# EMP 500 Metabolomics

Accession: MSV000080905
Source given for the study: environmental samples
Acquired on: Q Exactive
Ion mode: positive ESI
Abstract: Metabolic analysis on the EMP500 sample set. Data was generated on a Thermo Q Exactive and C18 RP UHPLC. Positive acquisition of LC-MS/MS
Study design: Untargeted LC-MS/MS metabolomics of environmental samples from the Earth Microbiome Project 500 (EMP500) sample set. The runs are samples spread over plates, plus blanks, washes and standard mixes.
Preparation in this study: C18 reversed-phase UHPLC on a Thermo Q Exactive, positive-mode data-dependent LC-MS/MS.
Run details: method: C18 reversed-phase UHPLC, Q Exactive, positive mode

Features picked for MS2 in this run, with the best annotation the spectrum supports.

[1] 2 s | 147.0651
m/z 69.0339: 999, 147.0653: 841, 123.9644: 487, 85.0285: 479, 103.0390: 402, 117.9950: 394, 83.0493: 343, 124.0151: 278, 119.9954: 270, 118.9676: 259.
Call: The ion is C6H11O4+. Estimated probability 1.00.
Peak formulas, by exact mass: 147.0653: precursor; 103.0390: C4H7O3+ (C2H4O lost); 85.0285: C4H5O2+ (C2H6O2 lost); 83.0493: C5H7O+ (CH2O2 + H2O lost); 69.0339: C4H5O+ (C2H6O3 lost)
Chance of each structure: 0.21 Isosorbide, OC1COC2C(O)COC12 as [M+H]+; 0.08 1,5-anhydro-glucitol, OCC1OCC(O)C(O)C1O as [M+H-H2O]+; 0.07 Arabino-2-deoxyhexose, OCC1OC(O)CC(O)C1O as [M+H-H2O]+; 0.05 2-[(1R)-1,2-dihydroxyethyl]oxolane-3,4-diol, OCC(O)C1OCC(O)C1O as [M+H-H2O]+; 0.03 5-[(1R)-1,2-dihydroxyethyl]oxolane-2,4-diol, OCC(O)C1OC(O)CC1O as [M+H-H2O]+; 0.56 other

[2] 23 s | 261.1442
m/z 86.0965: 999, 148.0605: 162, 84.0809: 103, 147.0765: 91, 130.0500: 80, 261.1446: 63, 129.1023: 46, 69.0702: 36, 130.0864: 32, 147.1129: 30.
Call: [M+H]+ of Leu-Glu (C11H20N2O5); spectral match. CC(C)CC(N)C(=O)NC(CCC(=O)O)C(=O)O A positional isomer or stereoisomer could give the same spectrum. Class: Organic acids and derivatives > Carboxylic acids and derivatives.
Peak formulas, by exact mass: 261.1446: precursor; 148.0605: C5H10NO4+; 147.1129: C6H15N2O2+; 147.0765: C5H11N2O3+; 130.0864: C6H12NO2+; 130.0500: C5H8NO3+; 129.1023: C6H13N2O+; 86.0965: C5H12N+; 84.0809: C5H10N+; 69.0702: C5H9+

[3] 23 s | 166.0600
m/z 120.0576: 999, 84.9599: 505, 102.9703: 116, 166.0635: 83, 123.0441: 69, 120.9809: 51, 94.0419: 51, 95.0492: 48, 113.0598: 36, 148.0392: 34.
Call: Unassigned.

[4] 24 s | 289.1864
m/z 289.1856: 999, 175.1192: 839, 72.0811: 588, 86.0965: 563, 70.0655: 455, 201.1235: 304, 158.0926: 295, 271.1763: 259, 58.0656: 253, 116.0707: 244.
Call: Likely formula C12H24N4O4 ([M+H]+, ion C12H25N4O4+). Class: Carboxylic acids and derivatives. Estimated probability 0.97.
Peak formulas, by exact mass: 289.1856: precursor; 271.1763: C12H23N4O3+ (H2O lost); 201.1235: C9H17N2O3+ (C3H8N2O lost); 175.1192: C6H15N4O2+; 158.0926: C6H12N3O2+; 116.0707: C5H10NO2+; 86.0965: C5H12N+; 72.0811: C4H10N+; 70.0655: C4H8N+; 58.0656: C3H8N+

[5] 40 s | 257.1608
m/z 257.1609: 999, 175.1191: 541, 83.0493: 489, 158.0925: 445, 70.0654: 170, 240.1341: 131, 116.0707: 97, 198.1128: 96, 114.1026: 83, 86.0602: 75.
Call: Likely formula C11H20N4O3 ([M+H]+, ion C11H21N4O3+). Class: Carboxylic acids and derivatives. Estimated probability 0.95.
Peak formulas, by exact mass: 257.1609: precursor; 240.1341: C11H18N3O3+ (NH3 lost); 198.1128: C10H16NO3+ (CH5N3 lost); 175.1191: C6H15N4O2+ (C5H6O lost); 158.0925: C6H12N3O2+ (C5H9NO lost); 116.0707: C5H10NO2+; 114.1026: C5H12N3+; 86.0602: C4H8NO+; 83.0493: C5H7O+; 70.0654: C4H8N+

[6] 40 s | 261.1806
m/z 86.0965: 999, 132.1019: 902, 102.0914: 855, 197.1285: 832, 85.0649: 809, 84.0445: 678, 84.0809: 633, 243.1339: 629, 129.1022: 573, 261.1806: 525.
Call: Likely formula C12H24N2O4 ([M+H]+, ion C12H25N2O4+). Class: Carboxylic acids and derivatives. Estimated probability 0.96.
Peak formulas, by exact mass: 261.1806: precursor; 197.1285: C10H17N2O2+ (C2H8O2 lost); 132.1019: C6H14NO2+; 129.1022: C6H13N2O+; 102.0914: C5H12NO+; 86.0965: C5H12N+; 85.0649: C5H9O+; 84.0809: C5H10N+; 84.0445: C4H6NO+

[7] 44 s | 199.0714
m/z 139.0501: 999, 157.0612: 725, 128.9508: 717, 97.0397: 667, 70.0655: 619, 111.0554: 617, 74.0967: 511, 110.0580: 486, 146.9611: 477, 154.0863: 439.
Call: The ion is C8H11N2O4+. Estimated probability 0.99.
Peak formulas, by exact mass: 157.0612: C6H9N2O3+ (C2H2O lost); 139.0501: C6H7N2O2+ (C2H4O2 lost); 111.0554: C5H7N2O+ (C3H4O3 lost); 97.0397: C4H5N2O+; 70.0655: C4H8N+

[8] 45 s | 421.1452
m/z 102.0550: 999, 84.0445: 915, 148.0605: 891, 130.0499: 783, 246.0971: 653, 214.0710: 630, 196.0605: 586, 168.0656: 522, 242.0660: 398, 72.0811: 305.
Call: Likely formula C16H24N2O11 ([M+H]+, ion C16H25N2O11+). Estimated probability 1.00.
Peak formulas, by exact mass: 246.0971: C10H16NO6+; 242.0660: C10H12NO6+; 214.0710: C9H12NO5+; 196.0605: C9H10NO4+; 168.0656: C8H10NO3+; 148.0605: C5H10NO4+; 130.0499: C5H8NO3+; 102.0550: C4H8NO2+; 84.0445: C4H6NO+; 72.0811: C4H10N+

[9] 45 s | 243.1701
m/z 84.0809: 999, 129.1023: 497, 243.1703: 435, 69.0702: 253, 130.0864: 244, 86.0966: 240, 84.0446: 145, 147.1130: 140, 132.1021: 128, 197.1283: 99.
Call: Likely formula C12H22N2O3 ([M+H]+, ion C12H23N2O3+). Class: Carboxylic acids and derivatives. Estimated probability 0.97.
Peak formulas, by exact mass: 243.1703: precursor; 197.1283: C10H17N2O2+ (C2H6O lost); 147.1130: C6H15N2O2+ (C6H8O lost); 132.1021: C6H14NO2+; 130.0864: C6H12NO2+; 129.1023: C6H13N2O+; 86.0966: C5H12N+; 84.0809: C5H10N+; 84.0446: C4H6NO+; 69.0702: C5H9+

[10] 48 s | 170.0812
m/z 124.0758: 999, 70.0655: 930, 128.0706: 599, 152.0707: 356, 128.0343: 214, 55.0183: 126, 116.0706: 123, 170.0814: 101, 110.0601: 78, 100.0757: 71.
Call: The ion is C8H12NO3+. Estimated probability 1.00.
Peak formulas, by exact mass: 170.0814: precursor; 152.0707: C8H10NO2+ (H2O lost); 128.0706: C6H10NO2+ (C2H2O lost); 128.0343: C5H6NO3+ (C3H6 lost); 124.0758: C7H10NO+ (CH2O2 lost); 116.0706: C5H10NO2+ (C3H2O lost); 110.0601: C6H8NO+ (C2H4O2 lost); 100.0757: C5H10NO+ (C3H2O2 lost); 70.0655: C4H8N+; 55.0183: C3H3O+

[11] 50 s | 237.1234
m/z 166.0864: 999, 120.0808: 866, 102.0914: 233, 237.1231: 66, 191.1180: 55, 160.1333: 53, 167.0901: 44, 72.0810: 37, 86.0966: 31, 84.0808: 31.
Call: Likely formula C12H16N2O3 ([M+H]+, ion C12H17N2O3+). Class: Carboxylic acids and derivatives. Estimated probability 0.97.
Peak formulas, by exact mass: 237.1231: precursor; 191.1180: C11H15N2O+ (CH2O2 lost); 166.0864: C9H12NO2+ (C3H5NO lost); 120.0808: C8H10N+; 102.0914: C5H12NO+
Chance of each structure for C12H16N2O3 [M+H]+: 0.30 Ala-phe, CC(N)C(=O)NC(Cc1ccccc1)C(=O)O; 0.70 other

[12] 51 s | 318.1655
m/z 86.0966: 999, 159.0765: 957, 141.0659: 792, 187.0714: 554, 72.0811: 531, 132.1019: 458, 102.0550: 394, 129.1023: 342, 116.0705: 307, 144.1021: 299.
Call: Likely formula C13H23N3O6 ([M+H]+, ion C13H24N3O6+). Estimated probability 0.96.
Peak formulas, by exact mass: 187.0714: C7H11N2O4+; 159.0765: C6H11N2O3+; 144.1021: C7H14NO2+; 141.0659: C6H9N2O2+; 132.1019: C6H14NO2+; 129.1023: C6H13N2O+; 116.0705: C5H10NO2+; 102.0550: C4H8NO2+; 86.0966: C5H12N+; 72.0811: C4H10N+

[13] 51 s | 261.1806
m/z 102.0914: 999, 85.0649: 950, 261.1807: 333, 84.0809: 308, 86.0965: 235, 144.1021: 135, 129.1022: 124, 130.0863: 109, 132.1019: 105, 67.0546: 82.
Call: Likely formula C12H24N2O4 ([M+H]+, ion C12H25N2O4+). Class: Carboxylic acids and derivatives. Estimated probability 0.97.
Peak formulas, by exact mass: 261.1807: precursor; 144.1021: C7H14NO2+; 132.1019: C6H14NO2+; 130.0863: C6H12NO2+; 129.1022: C6H13N2O+; 102.0914: C5H12NO+; 86.0965: C5H12N+; 85.0649: C5H9O+; 84.0809: C5H10N+; 67.0546: C5H7+

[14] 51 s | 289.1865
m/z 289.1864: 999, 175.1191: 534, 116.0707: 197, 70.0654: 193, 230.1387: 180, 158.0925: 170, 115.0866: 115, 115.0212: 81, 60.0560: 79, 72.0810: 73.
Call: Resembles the [M+H]+ spectrum of C4:0 N-Acyl Arginine (CCCC(=O)NC(CCCN=C(N)N)C(=O)O, m/z 245.1608); the precursor differs by +C2H4O. Ion C12H25N4O4+, neutral C12H24N4O4. The formula is firmer than the structure.
Peak formulas, by exact mass: 289.1864: precursor; 230.1387: C11H20NO4+ (CH5N3 lost); 175.1191: C6H15N4O2+; 158.0925: C6H12N3O2+; 116.0707: C5H10NO2+; 115.0866: C5H11N2O+; 72.0810: C4H10N+; 70.0654: C4H8N+

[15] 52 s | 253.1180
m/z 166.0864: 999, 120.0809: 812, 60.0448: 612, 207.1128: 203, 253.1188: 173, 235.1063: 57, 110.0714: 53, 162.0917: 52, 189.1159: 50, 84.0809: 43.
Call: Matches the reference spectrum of Ser-phe. Formula C12H16N2O4, ion [M+H]+, structure NC(CO)C(=O)NC(Cc1ccccc1)C(=O)O. Stereochemistry is not determined. Compound class: Carboxylic acids and derivatives.
Peak formulas, by exact mass: 253.1188: precursor; 207.1128: C11H15N2O2+ (CH2O2 lost); 166.0864: C9H12NO2+ from *NC(Cc1ccccc1)C(=O)O; 162.0917: C10H12NO+ (C2H5NO3 lost); 120.0809: C8H10N+ phenylalanine immonium; 84.0809: C5H10N+; 60.0448: C2H6NO+

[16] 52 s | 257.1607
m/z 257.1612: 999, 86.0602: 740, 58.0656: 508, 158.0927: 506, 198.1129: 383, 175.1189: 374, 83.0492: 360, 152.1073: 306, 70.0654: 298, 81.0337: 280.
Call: Likely formula C11H20N4O3 ([M+H]+, ion C11H21N4O3+). Class: Carboxylic acids and derivatives. Estimated probability 0.98.
Peak formulas, by exact mass: 257.1612: precursor; 198.1129: C10H16NO3+ (CH5N3 lost); 175.1189: C6H15N4O2+ (C5H6O lost); 158.0927: C6H12N3O2+ (C5H9NO lost); 152.1073: C9H14NO+; 86.0602: C4H8NO+; 83.0492: C5H7O+; 81.0337: C5H5O+; 70.0654: C4H8N+; 58.0656: C3H8N+

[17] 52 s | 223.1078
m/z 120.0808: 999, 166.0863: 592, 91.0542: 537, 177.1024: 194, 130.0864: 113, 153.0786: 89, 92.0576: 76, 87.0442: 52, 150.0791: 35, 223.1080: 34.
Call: Formula C11H14N2O3, ion [M+H]+. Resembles Glycyl-L-phenylalanine (C(=O)(CN)NC(Cc1ccccc1)C(=O)O) but not peak for peak; possibly an isomer. Belongs to Carboxylic acids and derivatives.
Peak formulas, by exact mass: 223.1080: precursor; 177.1024: C10H13N2O+ (CH2O2 lost); 166.0863: C9H12NO2+ (C2H3NO lost); 120.0808: C8H10N+; 91.0542: C7H7+; 87.0442: C4H7O2+

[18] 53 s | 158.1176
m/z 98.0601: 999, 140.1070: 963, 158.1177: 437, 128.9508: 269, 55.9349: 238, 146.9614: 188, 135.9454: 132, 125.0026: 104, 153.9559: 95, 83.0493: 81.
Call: Likely formula C8H15NO2 ([M+H]+, ion C8H16NO2+). Class: Pyrrolidines. Estimated probability 0.95.
Peak formulas, by exact mass: 158.1177: precursor; 140.1070: C8H14NO+ (H2O lost); 98.0601: C5H8NO+ (C3H8O lost); 83.0493: C5H7O+ (C3H9NO lost)

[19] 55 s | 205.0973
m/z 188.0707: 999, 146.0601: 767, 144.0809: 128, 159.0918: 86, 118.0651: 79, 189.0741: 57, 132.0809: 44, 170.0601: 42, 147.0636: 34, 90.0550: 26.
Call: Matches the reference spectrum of Tryptophan. Formula C11H12N2O2, ion [M+H]+, structure NC(Cc1c[nH]c2ccccc12)C(=O)O. Could also be O=C(O)CNCc1c[nH]c2ccccc12. Compound class: Organoheterocyclic compounds > Indoles and derivatives.
Peak formulas, by exact mass: 188.0707: C11H10NO2+ (NH3 lost); 170.0601: C11H8NO+ (H2O + NH3 lost); 159.0918: C10H11N2+ (CH2O2 lost); 146.0601: C9H8NO+ (C2H5NO lost); 144.0809: C10H10N+ (CH3NO2 lost); 132.0809: C9H10N+ (C2H3NO2 lost); 118.0651: C8H8N+ (C3H5NO2 lost)

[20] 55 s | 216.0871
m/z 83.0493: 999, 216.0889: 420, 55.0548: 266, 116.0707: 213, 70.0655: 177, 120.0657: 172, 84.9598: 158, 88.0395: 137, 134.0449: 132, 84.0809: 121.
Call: Likely formula C9H13NO5 ([M+H]+, ion C9H14NO5+). Class: Carboxylic acids and derivatives. Estimated probability 0.98.
Peak formulas, by exact mass: 216.0889: precursor; 134.0449: C4H8NO4+ (C5H6O lost); 120.0657: C4H10NO3+ (C5H4O2 lost); 116.0707: C5H10NO2+; 88.0395: C3H6NO2+; 84.0809: C5H10N+; 83.0493: C5H7O+; 70.0655: C4H8N+; 55.0548: C4H7+
Chance of each structure for C9H13NO5 [M+H]+: 0.09 CCC=CC(=O)NC(CC(=O)O)C(=O)O (in silico); 0.08 CC=C(C)C(=O)NC(CC(=O)O)C(=O)O (in silico); 0.83 other

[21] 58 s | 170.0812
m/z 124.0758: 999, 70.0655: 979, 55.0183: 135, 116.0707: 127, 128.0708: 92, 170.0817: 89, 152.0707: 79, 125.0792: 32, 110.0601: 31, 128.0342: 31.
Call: The ion is C8H12NO3+. Class: Carboxylic acids and derivatives. Estimated probability 1.00.
Peak formulas, by exact mass: 170.0817: precursor; 152.0707: C8H10NO2+ (H2O lost); 128.0708: C6H10NO2+ (C2H2O lost); 124.0758: C7H10NO+ (CH2O2 lost); 116.0707: C5H10NO2+ (C3H2O lost); 70.0655: C4H8N+; 55.0183: C3H3O+

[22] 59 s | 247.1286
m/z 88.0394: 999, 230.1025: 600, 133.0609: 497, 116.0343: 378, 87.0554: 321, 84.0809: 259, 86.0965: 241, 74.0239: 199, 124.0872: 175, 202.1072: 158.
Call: Likely formula C10H18N2O5 ([M+H]+, ion C10H19N2O5+). Class: Carboxylic acids and derivatives. Estimated probability 0.98.
Peak formulas, by exact mass: 230.1025: C10H16NO5+ (NH3 lost); 202.1072: C9H16NO4+ (CH3NO lost); 133.0609: C4H9N2O3+; 116.0343: C4H6NO3+; 88.0394: C3H6NO2+; 87.0554: C3H7N2O+; 86.0965: C5H12N+; 84.0809: C5H10N+; 74.0239: C2H4NO2+

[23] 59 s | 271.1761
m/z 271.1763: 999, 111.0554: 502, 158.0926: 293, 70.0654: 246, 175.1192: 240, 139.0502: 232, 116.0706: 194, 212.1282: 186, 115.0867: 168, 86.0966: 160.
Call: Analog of Arg-C6:0 (CCCCCC(=O)NC(CCCN=C(N)N)C(=O)O); mass difference -2.0157, -H2. Likely C12H22N4O3, observed as [M+H]+. The formula is firmer than the structure.
Peak formulas, by exact mass: 271.1763: precursor; 212.1282: C11H18NO3+ (CH5N3 lost); 175.1192: C6H15N4O2+ (C6H8O lost); 158.0926: C6H12N3O2+; 139.0502: C6H7N2O2+; 116.0706: C5H10NO2+; 115.0867: C5H11N2O+; 111.0554: C5H7N2O+; 70.0654: C4H8N+

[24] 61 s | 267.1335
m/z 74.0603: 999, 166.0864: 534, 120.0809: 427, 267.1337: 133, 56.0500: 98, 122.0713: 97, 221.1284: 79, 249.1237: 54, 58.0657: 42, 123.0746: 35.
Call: [M+H]+, C13H18N2O4, CC(O)C(N)C(=O)NC(Cc1ccccc1)C(=O)O, H-Thr-Phe-OH [level 2]. Belongs to Carboxylic acids and derivatives.
Peak formulas, by exact mass: 267.1337: precursor; 249.1237: C13H17N2O3+ (H2O lost); 221.1284: C12H17N2O2+ (CH2O2 lost); 166.0864: C9H12NO2+ from *NC(Cc1ccccc1)C(=O)O; 120.0809: C8H10N+ phenylalanine immonium; 74.0603: C3H8NO+; 58.0657: C3H8N+; 56.0500: C3H6N+

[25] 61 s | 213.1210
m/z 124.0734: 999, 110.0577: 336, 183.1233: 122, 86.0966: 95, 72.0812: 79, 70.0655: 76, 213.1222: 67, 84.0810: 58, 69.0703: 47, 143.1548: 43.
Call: The ion is C8H18N2NaO3+. This ion alone may not settle the call. Estimated probability 0.92.
Peak formulas, by exact mass: 213.1222: precursor; 124.0734: C5H11NNaO+ (C3H7NO2 lost); 110.0577: C4H9NNaO+; 86.0966: C5H12N+; 84.0810: C5H10N+; 72.0812: C4H10N+; 70.0655: C4H8N+; 69.0703: C5H9+

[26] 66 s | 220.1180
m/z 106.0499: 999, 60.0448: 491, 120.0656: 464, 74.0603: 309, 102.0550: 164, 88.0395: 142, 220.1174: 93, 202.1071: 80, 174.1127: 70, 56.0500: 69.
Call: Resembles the [M+H]+ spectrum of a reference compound (CCCC(=O)NC(CO)C(=O)O, m/z 176.0917); the precursor differs by +C2H4O. So [M+H]+ of C9H17NO5. Treat the relationship as a lead only.
Peak formulas, by exact mass: 220.1174: precursor; 202.1071: C9H16NO4+ (H2O lost); 174.1127: C8H16NO3+ (CH2O2 lost); 120.0656: C4H10NO3+; 106.0499: C3H8NO3+; 102.0550: C4H8NO2+; 88.0395: C3H6NO2+; 74.0603: C3H8NO+; 60.0448: C2H6NO+; 56.0500: C3H6N+

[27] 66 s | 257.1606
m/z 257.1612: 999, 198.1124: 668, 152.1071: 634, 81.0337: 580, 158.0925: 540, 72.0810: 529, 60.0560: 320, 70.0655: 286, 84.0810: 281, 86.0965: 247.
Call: Likely formula C11H20N4O3 ([M+H]+, ion C11H21N4O3+). Class: Carboxylic acids and derivatives. Estimated probability 0.96.
Peak formulas, by exact mass: 257.1612: precursor; 198.1124: C10H16NO3+ (CH5N3 lost); 158.0925: C6H12N3O2+ (C5H9NO lost); 152.1071: C9H14NO+; 86.0965: C5H12N+; 84.0810: C5H10N+; 81.0337: C5H5O+; 72.0810: C4H10N+; 70.0655: C4H8N+

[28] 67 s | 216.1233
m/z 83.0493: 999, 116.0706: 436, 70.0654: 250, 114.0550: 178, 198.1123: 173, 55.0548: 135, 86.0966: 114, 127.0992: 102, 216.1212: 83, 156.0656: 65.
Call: Likely formula C10H17NO4 ([M+H]+, ion C10H18NO4+). Class: Carboxylic acids and derivatives. Estimated probability 0.96.
Peak formulas, by exact mass: 216.1212: precursor; 198.1123: C10H16NO3+ (H2O lost); 156.0656: C7H10NO3+ (C3H8O lost); 116.0706: C5H10NO2+; 114.0550: C5H8NO2+; 86.0966: C5H12N+; 83.0493: C5H7O+; 70.0654: C4H8N+; 55.0548: C4H7+
Chance of each structure for C10H17NO4 [M+H]+: 0.05 CC(O)CCC(=O)N1CCCC1C(=O)O (in silico); 0.05 CC(O)C(C)C(=O)N1CCCC1C(=O)O (in silico); 0.90 other

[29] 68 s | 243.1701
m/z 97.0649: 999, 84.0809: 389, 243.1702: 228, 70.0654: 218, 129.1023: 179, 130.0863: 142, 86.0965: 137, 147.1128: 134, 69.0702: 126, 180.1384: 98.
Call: Likely formula C12H22N2O3 ([M+H]+, ion C12H23N2O3+). Class: Carboxylic acids and derivatives. Estimated probability 0.98.
Peak formulas, by exact mass: 243.1702: precursor; 180.1384: C11H18NO+ (CH5NO2 lost); 147.1128: C6H15N2O2+ (C6H8O lost); 130.0863: C6H12NO2+; 129.1023: C6H13N2O+; 97.0649: C6H9O+; 86.0965: C5H12N+; 84.0809: C5H10N+; 70.0654: C4H8N+; 69.0702: C5H9+

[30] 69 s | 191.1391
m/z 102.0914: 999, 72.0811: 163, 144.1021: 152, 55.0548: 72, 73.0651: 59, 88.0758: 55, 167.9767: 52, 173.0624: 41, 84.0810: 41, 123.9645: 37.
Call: The ion is C8H19N2O3+. Estimated probability 0.94.
Peak formulas, by exact mass: 144.1021: C7H14NO2+ (CH5NO lost); 102.0914: C5H12NO+ (C3H7NO2 lost); 88.0758: C4H10NO+; 84.0810: C5H10N+; 73.0651: C4H9O+; 72.0811: C4H10N+; 55.0548: C4H7+

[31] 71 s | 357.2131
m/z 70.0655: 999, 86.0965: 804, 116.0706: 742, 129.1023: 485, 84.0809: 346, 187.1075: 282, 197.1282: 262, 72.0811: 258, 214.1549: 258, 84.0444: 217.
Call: Likely formula C16H28N4O5 ([M+H]+, ion C16H29N4O5+). Class: Carboxylic acids and derivatives. Estimated probability 0.95.
Peak formulas, by exact mass: 214.1549: C10H20N3O2+; 197.1282: C10H17N2O2+; 187.1075: C8H15N2O3+; 129.1023: C6H13N2O+; 116.0706: C5H10NO2+; 86.0965: C5H12N+; 84.0809: C5H10N+; 84.0444: C4H6NO+; 72.0811: C4H10N+; 70.0655: C4H8N+
Chance of each structure for C16H28N4O5 [M+H]+: 0.14 Gln-Ile-Pro, CCC(C)C(NC(=O)C(N)CCC(N)=O)C(=O)N1CCCC1C(=O)O; 0.08 Gln-Leu-Pro, CC(C)CC(NC(=O)C(N)CCC(N)=O)C(=O)N1CCCC1C(=O)O; 0.78 other

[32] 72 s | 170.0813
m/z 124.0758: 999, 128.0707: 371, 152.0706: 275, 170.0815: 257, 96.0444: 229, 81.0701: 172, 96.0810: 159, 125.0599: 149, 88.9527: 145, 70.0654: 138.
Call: Likely formula C8H11NO3 ([M+H]+, ion C8H12NO3+). Estimated probability 0.84.
Peak formulas, by exact mass: 170.0815: precursor; 152.0706: C8H10NO2+ (H2O lost); 128.0707: C6H10NO2+ (C2H2O lost); 125.0599: C7H9O2+ (CH3NO lost); 124.0758: C7H10NO+ (CH2O2 lost); 96.0810: C6H10N+ (C2H2O3 lost); 96.0444: C5H6NO+ (C3H6O2 lost); 81.0701: C6H9+ (C2H3NO3 lost); 70.0654: C4H8N+

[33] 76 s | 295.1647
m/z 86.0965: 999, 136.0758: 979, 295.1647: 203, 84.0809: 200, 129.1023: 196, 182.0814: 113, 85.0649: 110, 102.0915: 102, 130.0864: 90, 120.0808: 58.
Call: H-Leu-Tyr-OH, CC(C)CC(N)C(=O)NC(Cc1ccc(O)cc1)C(=O)O or a close isomer (C15H22N2O4, [M+H]+). Class: Carboxylic acids and derivatives. Estimated probability 0.96.
Peak formulas, by exact mass: 295.1647: precursor; 182.0814: C9H12NO3+; 136.0758: C8H10NO+; 130.0864: C6H12NO2+; 129.1023: C6H13N2O+; 120.0808: C8H10N+; 102.0915: C5H12NO+; 86.0965: C5H12N+; 85.0649: C5H9O+; 84.0809: C5H10N+
Chance of each structure for C15H22N2O4 [M+H]+: 0.45 H-Leu-Tyr-OH, CC(C)CC(N)C(=O)NC(Cc1ccc(O)cc1)C(=O)O; 0.07 Ile-Tyr, CCC(C)C(N)C(=O)NC(Cc1ccc(O)cc1)C(=O)O; 0.48 other

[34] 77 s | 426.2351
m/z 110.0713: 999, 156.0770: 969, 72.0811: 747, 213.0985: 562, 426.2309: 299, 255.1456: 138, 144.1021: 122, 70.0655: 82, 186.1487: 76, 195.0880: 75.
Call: Likely formula C19H31N5O6 ([M+H]+, ion C19H32N5O6+). Class: Polypeptides. Estimated probability 0.97.
Peak formulas, by exact mass: 426.2309: precursor; 255.1456: C11H19N4O3+; 213.0985: C8H13N4O3+; 195.0880: C8H11N4O2+; 186.1487: C10H20NO2+; 156.0770: C6H10N3O2+; 144.1021: C7H14NO2+; 110.0713: C5H8N3+; 72.0811: C4H10N+; 70.0655: C4H8N+
Chance of each structure for C19H31N5O6 [M+H]+: 0.09 CC(O)C(=O)NC(C(=O)NC(C(=O)NC(Cc1cnc[nH]1)C(=O)O)C(C)C)C(C)C (in silico); 0.04 CCCC(NC(=O)C(NC(=O)C(C)O)C(C)C)C(=O)NC(Cc1cnc[nH]1)C(=O)O (in silico); 0.87 other

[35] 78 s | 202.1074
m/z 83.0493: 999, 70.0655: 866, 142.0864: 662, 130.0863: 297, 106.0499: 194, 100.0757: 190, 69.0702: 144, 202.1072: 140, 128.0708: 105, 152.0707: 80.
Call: The ion is C9H16NO4+. Class: Carboxylic acids and derivatives. Estimated probability 1.00.
Peak formulas, by exact mass: 202.1072: precursor; 152.0707: C8H10NO2+ (CH6O2 lost); 142.0864: C7H12NO2+ (C2H4O2 lost); 130.0863: C6H12NO2+ (C3H4O2 lost); 128.0708: C6H10NO2+ (C3H6O2 lost); 106.0499: C3H8NO3+ (C6H8O lost); 100.0757: C5H10NO+; 83.0493: C5H7O+; 70.0655: C4H8N+; 69.0702: C5H9+

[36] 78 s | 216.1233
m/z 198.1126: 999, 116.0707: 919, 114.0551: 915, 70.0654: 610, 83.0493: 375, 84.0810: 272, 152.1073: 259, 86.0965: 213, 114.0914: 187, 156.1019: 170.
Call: Likely formula C10H17NO4 ([M+H]+, ion C10H18NO4+). Class: Carboxylic acids and derivatives. Estimated probability 0.95.
Peak formulas, by exact mass: 198.1126: C10H16NO3+ (H2O lost); 156.1019: C8H14NO2+ (C2H4O2 lost); 152.1073: C9H14NO+ (CH2O2 + H2O lost); 116.0707: C5H10NO2+; 114.0914: C6H12NO+; 114.0551: C5H8NO2+; 86.0965: C5H12N+; 84.0810: C5H10N+; 83.0493: C5H7O+; 70.0654: C4H8N+
Chance of each structure for C10H17NO4 [M+H]+: 0.05 CC(O)CCC(=O)N1CCCC1C(=O)O (in silico); 0.05 CC(O)C(C)C(=O)N1CCCC1C(=O)O (in silico); 0.90 other

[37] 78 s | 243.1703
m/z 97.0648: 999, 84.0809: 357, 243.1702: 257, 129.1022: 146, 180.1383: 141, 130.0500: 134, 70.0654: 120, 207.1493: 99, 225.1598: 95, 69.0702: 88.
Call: Likely formula C12H22N2O3 ([M+H]+, ion C12H23N2O3+). Class: Carboxylic acids and derivatives. Estimated probability 0.99.
Peak formulas, by exact mass: 243.1702: precursor; 225.1598: C12H21N2O2+ (H2O lost); 207.1493: C12H19N2O+ (2 H2O lost); 180.1383: C11H18NO+ (CH5NO2 lost); 130.0500: C5H8NO3+; 129.1022: C6H13N2O+; 97.0648: C6H9O+; 84.0809: C5H10N+; 70.0654: C4H8N+; 69.0702: C5H9+

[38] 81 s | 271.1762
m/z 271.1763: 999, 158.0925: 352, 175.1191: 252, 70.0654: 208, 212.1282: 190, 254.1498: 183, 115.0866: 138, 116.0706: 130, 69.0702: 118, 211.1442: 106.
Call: Likely formula C12H22N4O3 ([M+H]+, ion C12H23N4O3+). Class: Carboxylic acids and derivatives. Estimated probability 0.96.
Peak formulas, by exact mass: 271.1763: precursor; 254.1498: C12H20N3O3+ (NH3 lost); 212.1282: C11H18NO3+ (CH5N3 lost); 211.1442: C11H19N2O2+ (CH4N2O lost); 175.1191: C6H15N4O2+ (C6H8O lost); 158.0925: C6H12N3O2+; 116.0706: C5H10NO2+; 115.0866: C5H11N2O+; 70.0654: C4H8N+; 69.0702: C5H9+
Chance of each structure for C12H22N4O3 [M+H]+: 0.11 CCCC=CC(=O)NC(CCCNC(=N)N)C(=O)O (in silico); 0.89 other
